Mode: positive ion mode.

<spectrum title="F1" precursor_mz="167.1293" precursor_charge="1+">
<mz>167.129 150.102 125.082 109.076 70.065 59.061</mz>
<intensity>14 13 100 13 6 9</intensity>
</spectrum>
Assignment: Ion C8H15N4+, likely [M+H]+ of C8H14N4; structure open. Eluted at 532 s.

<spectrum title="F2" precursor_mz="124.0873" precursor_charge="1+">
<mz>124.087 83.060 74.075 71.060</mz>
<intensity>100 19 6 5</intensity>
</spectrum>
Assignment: Ion formula C6H10N3+; adduct and structure open. Eluted at 534 s.

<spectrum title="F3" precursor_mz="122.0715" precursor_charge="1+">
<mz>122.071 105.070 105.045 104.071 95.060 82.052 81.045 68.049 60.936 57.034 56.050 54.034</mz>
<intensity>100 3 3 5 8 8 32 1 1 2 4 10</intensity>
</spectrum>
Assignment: Ion formula C6H8N3+; adduct and structure open. Eluted at 536 s.

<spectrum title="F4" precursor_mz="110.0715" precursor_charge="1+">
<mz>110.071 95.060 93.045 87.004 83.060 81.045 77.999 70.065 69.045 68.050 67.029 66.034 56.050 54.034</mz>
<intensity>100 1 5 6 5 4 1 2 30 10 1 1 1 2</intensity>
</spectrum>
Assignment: Ion formula C5H8N3+; adduct and structure open. Eluted at 537 s.

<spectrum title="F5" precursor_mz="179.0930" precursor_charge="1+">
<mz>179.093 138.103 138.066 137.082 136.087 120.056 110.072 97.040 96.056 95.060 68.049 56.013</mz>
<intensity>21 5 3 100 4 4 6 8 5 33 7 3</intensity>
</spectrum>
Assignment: Ion formula C8H11N4O+; adduct and structure open. Eluted at 541 s.

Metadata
Sample origin: Mus musculus
Acquired on: Q Exactive
Study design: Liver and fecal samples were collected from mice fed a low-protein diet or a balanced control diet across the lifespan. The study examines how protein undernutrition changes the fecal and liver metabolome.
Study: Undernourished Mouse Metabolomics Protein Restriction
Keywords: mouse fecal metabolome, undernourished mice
